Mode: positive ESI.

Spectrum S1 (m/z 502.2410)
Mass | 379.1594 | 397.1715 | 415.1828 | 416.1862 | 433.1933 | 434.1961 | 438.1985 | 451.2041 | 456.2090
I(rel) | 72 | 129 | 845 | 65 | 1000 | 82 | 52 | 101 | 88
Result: No annotation. It comes off at 6.0 min.

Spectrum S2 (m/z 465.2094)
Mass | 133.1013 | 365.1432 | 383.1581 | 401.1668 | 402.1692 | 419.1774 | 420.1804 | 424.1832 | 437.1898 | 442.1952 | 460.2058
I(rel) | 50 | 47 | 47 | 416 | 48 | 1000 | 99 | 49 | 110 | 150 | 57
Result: No confident match or formula. It comes off at 5.7 min.

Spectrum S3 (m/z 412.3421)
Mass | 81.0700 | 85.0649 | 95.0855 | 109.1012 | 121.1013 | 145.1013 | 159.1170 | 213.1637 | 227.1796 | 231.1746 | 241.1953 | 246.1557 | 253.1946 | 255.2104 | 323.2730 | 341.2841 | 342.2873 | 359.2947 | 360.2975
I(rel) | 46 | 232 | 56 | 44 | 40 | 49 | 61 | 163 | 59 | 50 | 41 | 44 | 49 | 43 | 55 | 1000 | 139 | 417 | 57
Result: 5beta-Cholane-3alpha,7alpha,12alpha,24-tetrol, CC(CCCO)C1CCC2C3C(O)CC4CC(O)CCC4(C)C3CC(O)C12C or a close isomer (C24H42O4, [M+NH4]+). Likely class: Steroids and steroid derivatives. It comes off at 5.1 min.
Candidates for C24H42O4 [M+NH4]+, with the chance of each: 5beta-Cholane-3alpha,7alpha,12alpha,24-tetrol, CC(CCCO)C1CCC2C3C(O)CC4CC(O)CCC4(C)C3CC(O)C12C (43%); CCCC(C)C1CCC2C3C(O)CC4CC(O)C(O)CC4(C)C3CC(O)C12C (4%); CCCC(C)C1CCC2C3C(O)CC4CC(O)CC(O)C4(C)C3CC(O)C12C (4%); not listed (49%)
Peak assignments: 81.0700 C6H9+; 85.0649 C5H9O+; 95.0855 C7H11+; 109.1012 C8H13+; 121.1013 C9H13+; 145.1013 C11H13+; 159.1170 C12H15+; 213.1637 C16H21+; 323.2730 C24H35+; 341.2841 C24H37O+; 359.2947 C24H39O2+

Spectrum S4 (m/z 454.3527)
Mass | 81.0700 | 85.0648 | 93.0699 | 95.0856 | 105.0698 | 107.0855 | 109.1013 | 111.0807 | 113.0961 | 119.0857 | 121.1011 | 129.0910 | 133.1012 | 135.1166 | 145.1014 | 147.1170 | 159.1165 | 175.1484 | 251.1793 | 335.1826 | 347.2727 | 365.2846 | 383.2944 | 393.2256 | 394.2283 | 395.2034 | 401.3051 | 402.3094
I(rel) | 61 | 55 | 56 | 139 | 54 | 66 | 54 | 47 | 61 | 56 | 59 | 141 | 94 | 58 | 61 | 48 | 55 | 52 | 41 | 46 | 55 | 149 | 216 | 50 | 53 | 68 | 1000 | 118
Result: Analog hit: ChenoDeoxyCholic acid | CC(CCC(=O)O)C1CCC2C3C(O)CC4CC(O)CCC4(C)C3CCC12C | [M+NH4]+ | delta +44.0262 | +C2H4O. So [M+NH4]+ of C26H44O5. The link is tentative. It comes off at 4.8 min.
Peak assignments: 81.0700 C6H9+; 93.0699 C7H9+; 95.0856 C7H11+; 105.0698 C8H9+; 107.0855 C8H11+; 109.1013 C8H13+; 111.0807 C7H11O+; 113.0961 C7H13O+; 119.0857 C9H11+; 121.1011 C9H13+; 135.1166 C10H15+; 145.1014 C11H13+; 147.1170 C11H15+; 159.1165 C12H15+; 175.1484 C13H19+; 365.2846 C26H37O+; 383.2944 C26H39O2+; 401.3051 C26H41O3+

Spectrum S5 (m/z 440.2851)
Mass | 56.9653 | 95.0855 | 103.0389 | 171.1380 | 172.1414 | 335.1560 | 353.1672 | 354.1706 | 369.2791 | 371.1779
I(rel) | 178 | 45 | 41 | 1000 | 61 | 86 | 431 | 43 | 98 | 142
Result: Ion C20H42NO9+, likely [M+NH4]+ of C20H38O9; structure open. It comes off at 5.2 min.
Candidates for C20H38O9 [M+NH4]+, with the chance of each: CCCCCCCC(=O)OCCOCCOCCOCCOCCOCC(=O)O (48%); CCCCC(CC)C(=O)OCCOCCOCCOCCOCCOCC(=O)O (14%); not listed (38%)
Peak assignments: 95.0855 C7H11+; 103.0389 C4H7O3+; 171.1380 C10H19O2+

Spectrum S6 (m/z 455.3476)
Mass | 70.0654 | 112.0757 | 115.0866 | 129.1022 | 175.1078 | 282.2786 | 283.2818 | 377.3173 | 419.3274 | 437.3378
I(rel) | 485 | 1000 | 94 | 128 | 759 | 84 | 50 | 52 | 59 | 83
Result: Ion C25H47N2O5+, likely [M+H]+ of C25H46N2O5; structure open. It comes off at 5.5 min.
Peak assignments: 70.0654 C4H8N+; 112.0757 C6H10NO+; 115.0866 C5H11N2O+; 129.1022 C6H13N2O+; 175.1078 C7H15N2O3+; 282.2786 C18H36NO+; 377.3173 C23H41N2O2+; 419.3274 C25H43N2O3+; 437.3378 C25H45N2O4+

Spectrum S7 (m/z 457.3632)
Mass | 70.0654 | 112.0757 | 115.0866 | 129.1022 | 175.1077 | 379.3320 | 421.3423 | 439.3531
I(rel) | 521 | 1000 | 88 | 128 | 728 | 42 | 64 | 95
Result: Ion C25H49N2O5+, likely [M+H]+ of C25H48N2O5; structure open. This ion alone may not settle the call. It comes off at 5.9 min.
Peak assignments: 70.0654 C4H8N+; 112.0757 C6H10NO+; 115.0866 C5H11N2O+; 129.1022 C6H13N2O+; 175.1077 C7H15N2O3+; 379.3320 C23H43N2O2+; 421.3423 C25H45N2O3+; 439.3531 C25H47N2O4+

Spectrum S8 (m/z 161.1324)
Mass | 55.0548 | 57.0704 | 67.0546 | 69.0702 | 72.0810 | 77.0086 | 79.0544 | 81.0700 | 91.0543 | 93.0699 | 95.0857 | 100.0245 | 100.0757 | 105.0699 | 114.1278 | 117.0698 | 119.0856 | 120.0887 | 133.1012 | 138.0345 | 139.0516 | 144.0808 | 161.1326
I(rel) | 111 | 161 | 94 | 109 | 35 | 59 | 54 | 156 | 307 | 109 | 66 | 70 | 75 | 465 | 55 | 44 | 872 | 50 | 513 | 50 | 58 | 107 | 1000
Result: Ion formula C12H17+; adduct and structure open. Possibly formed in the source. It comes off at 5.4 min.
Peak assignments: 55.0548 C4H7+; 57.0704 C4H9+; 67.0546 C5H7+; 69.0702 C5H9+; 79.0544 C6H7+; 81.0700 C6H9+; 91.0543 C7H7+; 93.0699 C7H9+; 95.0857 C7H11+; 105.0699 C8H9+; 117.0698 C9H9+; 119.0856 C9H11+; 161.1326 precursor

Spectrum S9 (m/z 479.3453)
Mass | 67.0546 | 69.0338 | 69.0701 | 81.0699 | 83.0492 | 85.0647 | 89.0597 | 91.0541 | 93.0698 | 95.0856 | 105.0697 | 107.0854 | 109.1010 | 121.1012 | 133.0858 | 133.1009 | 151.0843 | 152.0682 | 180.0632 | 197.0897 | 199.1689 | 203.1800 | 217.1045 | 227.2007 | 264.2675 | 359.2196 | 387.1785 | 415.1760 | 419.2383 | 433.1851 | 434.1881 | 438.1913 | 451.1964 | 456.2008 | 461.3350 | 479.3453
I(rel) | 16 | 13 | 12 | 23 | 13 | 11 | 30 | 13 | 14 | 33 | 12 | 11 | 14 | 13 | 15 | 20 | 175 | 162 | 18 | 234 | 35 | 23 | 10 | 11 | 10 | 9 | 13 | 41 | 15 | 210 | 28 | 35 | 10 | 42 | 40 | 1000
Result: Ion C25H48N2NaO5+, likely [M+Na]+ of C25H48N2O5; structure open. It comes off at 5.9 min.
Peak assignments: 67.0546 C5H7+; 69.0338 C4H5O+; 69.0701 C5H9+; 81.0699 C6H9+; 83.0492 C5H7O+; 85.0647 C5H9O+; 91.0541 C7H7+; 93.0698 C7H9+; 95.0856 C7H11+; 105.0697 C8H9+; 107.0854 C8H11+; 109.1010 C8H13+; 121.1012 C9H13+; 151.0843 C6H12N2NaO+; 152.0682 C6H11NNaO2+; 180.0632 C7H11NNaO3+; 197.0897 C7H14N2NaO3+; 199.1689 C12H23O2+; 203.1800 C15H23+; 217.1045 C8H18NaO5+; 227.2007 C14H27O2+; 461.3350 C25H46N2NaO4+; 479.3453 precursor

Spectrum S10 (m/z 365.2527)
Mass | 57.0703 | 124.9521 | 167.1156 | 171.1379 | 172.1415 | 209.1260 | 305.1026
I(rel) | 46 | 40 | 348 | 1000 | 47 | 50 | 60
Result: Ion C18H37O7+, likely [M+H]+ of C18H36O7; structure open. It comes off at 5.1 min.
Candidates for C18H36O7 [M+H]+, with the chance of each: CCCCCCCC(=O)OCCOCCOCCOCCOCCO (18%); CCCCC(CC)C(=O)OCCOCCOCCOCCOCCO (16%); not listed (66%)
Peak assignments: 57.0703 C4H9+; 171.1379 C10H19O2+

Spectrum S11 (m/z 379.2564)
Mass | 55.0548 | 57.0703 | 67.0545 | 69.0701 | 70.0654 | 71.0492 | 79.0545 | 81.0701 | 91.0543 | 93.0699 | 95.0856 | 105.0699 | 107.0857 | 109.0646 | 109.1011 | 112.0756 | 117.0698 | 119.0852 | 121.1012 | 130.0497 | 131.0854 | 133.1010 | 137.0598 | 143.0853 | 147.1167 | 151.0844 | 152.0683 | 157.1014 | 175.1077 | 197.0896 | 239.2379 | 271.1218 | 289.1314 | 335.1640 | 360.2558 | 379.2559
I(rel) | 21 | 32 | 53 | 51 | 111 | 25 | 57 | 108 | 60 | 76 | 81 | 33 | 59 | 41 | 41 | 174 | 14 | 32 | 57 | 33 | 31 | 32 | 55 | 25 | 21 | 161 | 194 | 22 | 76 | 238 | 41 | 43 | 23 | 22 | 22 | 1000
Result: Ion C19H36N2NaO4+, likely [M+Na]+ of C19H36N2O4; structure open. It comes off at 5.4 min.
Candidates for C19H36N2O4 [M+Na]+, with the chance of each: CCCCCCCCCCCC(=O)NC(CCCNC(C)=O)C(=O)O (in silico) (13%); 2-(dodecanoylamino)-5-(ethylamino)-5-oxopentanoic acid, CCCCCCCCCCCC(=O)NC(CCC(=O)NCC)C(=O)O (4%); not listed (83%)
Peak assignments: 55.0548 C4H7+; 57.0703 C4H9+; 67.0545 C5H7+; 69.0701 C5H9+; 70.0654 C4H8N+; 71.0492 C4H7O+; 79.0545 C6H7+; 81.0701 C6H9+; 91.0543 C7H7+; 93.0699 C7H9+; 95.0856 C7H11+; 105.0699 C8H9+; 107.0857 C8H11+; 109.0646 C7H9O+; 109.1011 C8H13+; 112.0756 C6H10NO+; 117.0698 C9H9+; 119.0852 C9H11+; 121.1012 C9H13+; 130.0497 C5H8NO3+; 131.0854 C10H11+; 137.0598 C8H9O2+; 143.0853 C11H11+; 147.1167 C11H15+; 151.0844 C6H12N2NaO+; 152.0683 C6H11NNaO2+; 157.1014 C12H13+; 175.1077 C7H15N2O3+; 197.0896 C7H14N2NaO3+; 239.2379 C16H31O+; 379.2559 precursor

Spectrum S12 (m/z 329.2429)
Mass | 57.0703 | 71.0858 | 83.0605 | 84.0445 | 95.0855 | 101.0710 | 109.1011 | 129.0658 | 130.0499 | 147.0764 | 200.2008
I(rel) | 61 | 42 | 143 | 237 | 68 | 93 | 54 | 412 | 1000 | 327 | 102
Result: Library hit: CCCCCCCCCCCC(=O)NC(CCC(N)=O)C(=O)O; C17H32N2O4; [M+H]+. Chain, branch and double-bond positions are not determined. It comes off at 5.2 min.
Peak assignments: 57.0703 C4H9+; 71.0858 C5H11+; 83.0605 C4H7N2+; 84.0445 C4H6NO+; 95.0855 C7H11+; 101.0710 C4H9N2O+; 109.1011 C8H13+; 129.0658 C5H9N2O2+; 130.0499 C5H8NO3+; 147.0764 C5H11N2O3+; 200.2008 C12H26NO+

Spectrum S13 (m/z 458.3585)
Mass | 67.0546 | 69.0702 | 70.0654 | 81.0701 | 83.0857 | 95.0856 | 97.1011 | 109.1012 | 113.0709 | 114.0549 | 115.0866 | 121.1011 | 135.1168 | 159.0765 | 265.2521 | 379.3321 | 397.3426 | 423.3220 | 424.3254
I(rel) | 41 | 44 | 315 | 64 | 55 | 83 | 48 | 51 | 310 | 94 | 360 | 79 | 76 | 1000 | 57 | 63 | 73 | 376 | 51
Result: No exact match. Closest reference: 3-hydroxyhexadecanoyl citrulline, CCCCCCCCCCCCCC(O)CC(=O)NC(CCCNC(N)=O)C(=O)O ([M+H]+ 430.3275), shifted by +28.0313 (+C2H4). So [M+H]+ of C24H47N3O5. Reads as C2H4 more (chain two carbons longer, or two methyls). It comes off at 5.7 min.
Peak assignments: 67.0546 C5H7+; 69.0702 C5H9+; 70.0654 C4H8N+; 81.0701 C6H9+; 83.0857 C6H11+; 95.0856 C7H11+; 97.1011 C7H13+; 109.1012 C8H13+; 113.0709 C5H9N2O+; 114.0549 C5H8NO2+; 115.0866 C5H11N2O+; 121.1011 C9H13+; 135.1168 C10H15+; 159.0765 C6H11N2O3+; 265.2521 C18H33O+; 379.3321 C23H43N2O2+; 397.3426 C23H45N2O3+; 423.3220 C24H43N2O4+

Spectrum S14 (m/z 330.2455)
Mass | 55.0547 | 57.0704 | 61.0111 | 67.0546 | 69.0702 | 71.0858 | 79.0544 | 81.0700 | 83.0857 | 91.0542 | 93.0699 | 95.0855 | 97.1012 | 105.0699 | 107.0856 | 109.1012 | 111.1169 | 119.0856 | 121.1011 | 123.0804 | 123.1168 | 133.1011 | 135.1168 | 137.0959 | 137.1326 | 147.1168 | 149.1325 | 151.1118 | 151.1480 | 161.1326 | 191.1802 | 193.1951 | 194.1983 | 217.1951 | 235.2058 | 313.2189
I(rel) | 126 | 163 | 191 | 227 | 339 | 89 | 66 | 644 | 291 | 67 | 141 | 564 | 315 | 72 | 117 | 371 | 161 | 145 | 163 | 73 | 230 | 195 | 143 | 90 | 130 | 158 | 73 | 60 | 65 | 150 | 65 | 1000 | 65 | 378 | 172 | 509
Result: Formula only (level 4): ion C18H36NO2S+; adduct uncertain. It comes off at 6.2 min.
Peak assignments: 55.0547 C4H7+; 57.0704 C4H9+; 61.0111 C2H5S+; 67.0546 C5H7+; 69.0702 C5H9+; 71.0858 C5H11+; 79.0544 C6H7+; 81.0700 C6H9+; 83.0857 C6H11+; 91.0542 C7H7+; 93.0699 C7H9+; 95.0855 C7H11+; 97.1012 C7H13+; 105.0699 C8H9+; 107.0856 C8H11+; 109.1012 C8H13+; 111.1169 C8H15+; 119.0856 C9H11+; 121.1011 C9H13+; 123.0804 C8H11O+; 123.1168 C9H15+; 135.1168 C10H15+; 137.0959 C9H13O+; 137.1326 C10H17+; 147.1168 C11H15+; 149.1325 C11H17+; 151.1118 C10H15O+; 151.1480 C11H19+; 161.1326 C12H17+; 191.1802 C14H23+; 193.1951 C14H25+; 217.1951 C16H25+; 235.2058 C16H27O+; 313.2189 C18H33O2S+

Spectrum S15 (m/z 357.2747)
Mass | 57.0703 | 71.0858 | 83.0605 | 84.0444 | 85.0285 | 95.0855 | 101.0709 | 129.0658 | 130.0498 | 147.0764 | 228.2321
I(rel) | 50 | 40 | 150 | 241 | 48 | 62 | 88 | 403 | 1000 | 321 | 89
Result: Level 2: Gln-C14:0 | C19H36N2O4 | [M+H]+ | CCCCCCCCCCCCCC(=O)NC(CCC(N)=O)C(=O)O Branching and double-bond position are not determined by this spectrum. It comes off at 5.9 min.
Peak assignments: 83.0605 C4H7N2+; 84.0444 C4H6NO+; 85.0285 C4H5O2+; 95.0855 C7H11+; 101.0709 C4H9N2O+; 129.0658 C5H9N2O2+; 130.0498 C5H8NO3+; 147.0764 C5H11N2O3+; 228.2321 C14H30NO+

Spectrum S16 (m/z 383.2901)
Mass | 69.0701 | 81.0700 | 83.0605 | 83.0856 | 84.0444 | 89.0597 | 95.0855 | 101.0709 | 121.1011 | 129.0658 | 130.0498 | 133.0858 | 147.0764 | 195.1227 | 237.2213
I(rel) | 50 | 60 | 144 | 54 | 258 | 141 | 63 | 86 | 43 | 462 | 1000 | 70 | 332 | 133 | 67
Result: C21H38N2O4, seen as [M+H]+: FA 16:1 amide of glutamine. It comes off at 6.1 min.
Peak assignments: 81.0700 C6H9+; 83.0605 C4H7N2+; 83.0856 C6H11+; 84.0444 C4H6NO+; 95.0855 C7H11+; 101.0709 C4H9N2O+; 121.1011 C9H13+; 129.0658 C5H9N2O2+; 130.0498 C5H8NO3+; 147.0764 C5H11N2O3+; 237.2213 C16H29O+

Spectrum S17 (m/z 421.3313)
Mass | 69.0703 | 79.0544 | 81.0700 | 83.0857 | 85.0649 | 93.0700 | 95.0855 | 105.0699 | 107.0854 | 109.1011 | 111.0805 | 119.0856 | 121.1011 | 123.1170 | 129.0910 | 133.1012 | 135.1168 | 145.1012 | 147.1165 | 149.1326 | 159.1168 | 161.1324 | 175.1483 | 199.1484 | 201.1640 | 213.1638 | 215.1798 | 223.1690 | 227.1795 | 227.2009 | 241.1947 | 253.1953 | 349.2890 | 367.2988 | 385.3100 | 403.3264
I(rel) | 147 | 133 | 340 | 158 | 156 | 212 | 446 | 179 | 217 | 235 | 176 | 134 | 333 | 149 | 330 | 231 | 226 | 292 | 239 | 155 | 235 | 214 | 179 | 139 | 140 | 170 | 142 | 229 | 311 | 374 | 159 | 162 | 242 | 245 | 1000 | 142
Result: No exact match. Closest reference: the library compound, CC1CCC2(CO)C(C(=O)O)=CCCC2C1(C)CCC(CO)CCO ([M+H-H2O]+ 337.2373), shifted by +84.0939 (+C6H12). That gives C26H45O4+. The scaffold is a hypothesis. It comes off at 4.8 min.
Peak assignments: 69.0703 C5H9+; 79.0544 C6H7+; 81.0700 C6H9+; 83.0857 C6H11+; 85.0649 C5H9O+; 93.0700 C7H9+; 95.0855 C7H11+; 105.0699 C8H9+; 107.0854 C8H11+; 109.1011 C8H13+; 111.0805 C7H11O+; 119.0856 C9H11+; 121.1011 C9H13+; 123.1170 C9H15+; 135.1168 C10H15+; 145.1012 C11H13+; 147.1165 C11H15+; 149.1326 C11H17+; 159.1168 C12H15+; 161.1324 C12H17+; 175.1483 C13H19+; 199.1484 C15H19+; 201.1640 C15H21+; 213.1638 C16H21+; 215.1798 C16H23+; 227.1795 C17H23+; 349.2890 C26H37+; 367.2988 C26H39O+; 385.3100 C26H41O2+

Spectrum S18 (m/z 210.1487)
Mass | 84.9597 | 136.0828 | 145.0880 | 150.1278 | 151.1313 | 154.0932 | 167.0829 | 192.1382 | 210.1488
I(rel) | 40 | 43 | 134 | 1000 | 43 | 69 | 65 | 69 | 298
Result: Ion formula C12H20NO2+; adduct and structure open. It comes off at 5.1 min.
Peak assignments: 145.0880 C10H11N+•; 150.1278 C10H16N+; 192.1382 C12H18NO+; 210.1488 precursor

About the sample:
Sample origin: Homo sapiens
Acquired on: Q Exactive
Study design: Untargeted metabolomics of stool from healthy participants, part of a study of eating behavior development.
Clinical group: healthy
Extract: ethanol-water (9:1)
Material: stool
Method: C18 RP-UHPLC, Q Exactive, positive mode
Study: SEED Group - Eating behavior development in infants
